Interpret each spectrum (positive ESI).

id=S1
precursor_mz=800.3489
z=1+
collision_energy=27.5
	[134.096,1000] = C9H12N+
	[210.113,532] = C11H16NO3+
	[91.055,427] = C7H7+
	[800.347,316] = C41H54NO15+ (precursor)
	[119.050,151] = C8H7O+
	[680.312,136]
	[252.123,123] = C13H18NO4+
	[620.283,118] = C32H44O12+•
	[72.045,75] = C3H6NO+
	[147.044,69] = C9H7O2+
	[164.107,64] = C10H14NO+
	[291.139,64] = C20H19O2+
	[740.325,64]
	[578.273,63]
	[309.149,57] = C20H21O3+
	[698.318,56] = C37H48NO12+
	[195.117,50] = C15H15+
	[147.081,48] = C10H11O+
-> C41H54NO15+; most likely C41H53NO15 as [M+H]+. No structure assigned. (p = 0.99).

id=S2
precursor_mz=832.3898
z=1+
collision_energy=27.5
	[134.096,1000] = C9H12N+
	[107.050,856] = C7H7O+
	[194.118,752] = C11H16NO2+
	[532.269,379] = C32H38NO6+
	[654.304,269] = C36H46O11+•
	[105.034,263] = C7H5O+
	[219.117,247] = C17H15+
	[237.127,227] = C17H17O+
	[209.133,222] = C16H17+
	[149.060,161] = C9H9O2+
	[221.132,149] = C17H17+
	[204.094,129] = C16H12+•
	[472.246,111] = C27H36O7+•
	[79.055,101] = C6H7+
	[179.086,98] = C14H11+
	[297.147,96]
	[193.101,73] = C15H13+
	[195.117,70] = C15H15+
-> C46H58NO13+; most likely C46H57NO13 as [M+H]+. No structure assigned. Class: Prenol lipids. (p = 0.93).

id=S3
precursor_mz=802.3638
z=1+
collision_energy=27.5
	[134.096,1000] = C9H12N+
	[210.113,219] = C11H16NO3+
	[91.055,166] = C7H7+
	[622.301,101] = C35H44NO9+
	[119.049,81] = C8H7O+
	[252.123,77] = C13H18NO4+
	[580.290,71] = C33H42NO8+
	[164.107,68] = C10H14NO+
	[147.044,59] = C9H7O2+
	[682.320,54]
	[72.045,44] = C3H6NO+
	[263.143,36]
	[207.117,35]
	[293.154,34]
	[311.165,34]
	[193.101,25]
	[119.086,23]
	[143.085,22]
-> C41H56NO15+; most likely C41H55NO15 as [M+H]+. No structure assigned. (p = 0.95).

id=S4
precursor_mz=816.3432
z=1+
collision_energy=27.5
	[147.044,1000] = C9H7O2+
	[252.123,771] = C13H18NO4+
	[119.049,648] = C8H7O+
	[816.343,404] = C41H54NO16+ (precursor)
	[134.096,162] = C9H12N+
	[91.055,99] = C7H7+
	[189.055,60] = C11H9O3+
	[295.133,50] = C19H19O3+
	[165.055,42] = C9H9O3+
	[207.065,31]
	[133.065,28]
	[181.101,28]
	[267.139,28]
	[313.144,27]
	[210.113,26]
-> Composition C41H54NO16+; not identified further. (p = 0.94).

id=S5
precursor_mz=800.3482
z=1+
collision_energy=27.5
	[147.044,1000] = C9H7O2+
	[800.348,789] = C41H54NO15+ (precursor)
	[119.049,586] = C8H7O+
	[252.123,486] = C13H18NO4+
	[134.097,208] = C9H12N+
	[327.160,123] = C20H23O4+
	[125.060,117] = C7H9O2+
	[309.148,109] = C20H21O3+
	[91.055,101] = C7H7+
	[189.055,70] = C11H9O3+
	[369.170,64] = C22H25O5+
	[221.133,60] = C17H17+
	[143.086,55] = C11H11+
	[195.117,50] = C15H15+
	[207.117,49] = C16H15+
	[109.065,46] = C7H9O+
	[133.065,46] = C9H9O+
	[113.060,45] = C6H9O2+
-> Composition C41H54NO15+; not identified further. (p = 0.97).

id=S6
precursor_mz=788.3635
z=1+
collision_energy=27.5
	[136.076,1000] = C8H10NO+
	[105.034,748] = C7H5O+
	[91.055,635] = C7H7+
	[280.154,583] = C15H22NO4+
	[118.065,454] = C8H8N+
	[234.149,434] = C14H20NO2+
	[119.049,383] = C8H7O+
	[71.086,322] = C5H11+
	[116.107,301] = C6H14NO+
	[182.081,282] = C9H12NO3+
	[99.081,240] = C6H11O+
	[262.143,234]
	[327.160,203] = C20H23O4+
	[309.148,179] = C20H21O3+
	[105.070,110] = C8H9+
	[509.215,96]
	[95.050,95] = C6H7O+
	[281.154,93] = C19H21O2+
-> C44H54NO12+; most likely C44H53NO12 as [M+H]+. No structure assigned. Class: Prenol lipids. (p = 0.98).

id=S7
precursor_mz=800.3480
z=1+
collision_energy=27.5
	[147.044,1000] = C9H7O2+
	[800.348,741] = C41H54NO15+ (precursor)
	[119.049,547] = C8H7O+
	[252.123,426] = C13H18NO4+
	[134.097,178] = C9H12N+
	[91.055,115] = C7H7+
	[125.060,105] = C7H9O2+
	[309.147,97]
	[189.055,82] = C11H9O3+
	[327.159,80] = C20H23O4+
	[109.065,55] = C7H9O+
	[195.117,54] = C15H15+
	[249.128,54] = C18H17O+
	[133.065,53] = C9H9O+
	[175.076,53] = C11H11O2+
	[369.171,53] = C22H25O5+
	[223.112,52] = C16H15O+
	[221.133,49] = C17H17+
-> Composition C41H54NO15+; not identified further. (p = 0.97).

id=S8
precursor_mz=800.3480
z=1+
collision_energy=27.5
	[147.044,1000] = C9H7O2+
	[800.348,913] = C41H54NO15+ (precursor)
	[119.049,594] = C8H7O+
	[252.123,522] = C13H18NO4+
	[134.097,228] = C9H12N+
	[309.148,131] = C20H21O3+
	[125.060,126] = C7H9O2+
	[327.160,104] = C20H23O4+
	[369.172,87]
	[189.055,81] = C11H9O3+
	[91.055,77] = C7H7+
	[207.117,77] = C16H15+
	[221.133,75] = C17H17+
	[223.112,63] = C16H15O+
	[175.076,61] = C11H11O2+
	[207.065,57] = C11H11O4+
	[195.117,55] = C15H15+
	[133.065,54] = C9H9O+
-> Composition C41H54NO15+; not identified further. (p = 0.97).

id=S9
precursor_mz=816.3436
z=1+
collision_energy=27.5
	[147.044,1000] = C9H7O2+
	[119.049,626] = C8H7O+
	[252.123,596] = C13H18NO4+
	[816.343,403] = C41H54NO16+ (precursor)
	[134.097,201] = C9H12N+
	[91.055,120] = C7H7+
	[189.054,74] = C11H9O3+
	[165.054,35]
	[210.113,34]
	[207.065,24]
	[133.065,22]
	[113.060,20]
	[445.185,20]
	[565.229,20]
-> Composition C41H54NO16+; not identified further. (p = 0.94).

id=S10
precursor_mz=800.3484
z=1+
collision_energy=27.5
	[147.044,1000] = C9H7O2+
	[800.348,684] = C41H54NO15+ (precursor)
	[119.049,550] = C8H7O+
	[252.123,442] = C13H18NO4+
	[134.096,212] = C9H12N+
	[91.055,114] = C7H7+
	[309.148,104] = C20H21O3+
	[125.060,79] = C7H9O2+
	[189.055,77] = C11H9O3+
	[175.075,74] = C11H11O2+
	[327.160,69] = C20H23O4+
	[221.133,63] = C17H17+
	[223.112,59] = C16H15O+
	[109.065,58] = C7H9O+
	[369.170,53] = C22H25O5+
	[195.117,52] = C15H15+
	[249.128,49] = C18H17O+
	[207.117,48] = C16H15+
-> Composition C41H54NO15+; not identified further. (p = 0.97).

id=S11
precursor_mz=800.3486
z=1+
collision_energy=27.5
	[134.097,1000] = C9H12N+
	[210.113,466] = C11H16NO3+
	[800.351,422] = C41H54NO15+ (precursor)
	[91.055,409] = C7H7+
	[119.049,188] = C8H7O+
	[680.305,134] = C34H48O14+•
	[252.124,114]
	[620.284,106] = C35H42NO9+
	[164.107,89] = C10H14NO+
	[698.311,80]
	[72.045,79] = C3H6NO+
	[105.070,71] = C8H9+
	[578.272,68]
	[147.044,63] = C9H7O2+
	[119.086,52] = C9H11+
	[143.085,52] = C11H11+
	[173.097,51] = C12H13O+
	[263.143,51] = C19H19O+
-> C41H54NO15+; most likely C41H53NO15 as [M+H]+. No structure assigned. (p = 0.98).

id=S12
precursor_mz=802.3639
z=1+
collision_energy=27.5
	[134.097,1000] = C9H12N+
	[210.113,458] = C11H16NO3+
	[91.055,424] = C7H7+
	[147.044,217] = C9H7O2+
	[119.049,191] = C8H7O+
	[252.123,171] = C13H18NO4+
	[802.363,144] = C41H56NO15+ (precursor)
	[742.347,73]
	[105.070,51] = C8H9+
	[311.164,50] = C20H23O3+
	[682.317,48]
	[371.184,43]
	[209.132,42] = C16H17+
	[293.154,39]
	[119.086,38]
	[211.113,37]
	[133.065,36]
	[207.117,35]
-> C41H56NO15+; most likely C41H55NO15 as [M+H]+. No structure assigned. (p = 0.95).

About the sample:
Species named by the depositors: Taxus wallichiana var. chinensis
Acquired on: Q Exactive
Project: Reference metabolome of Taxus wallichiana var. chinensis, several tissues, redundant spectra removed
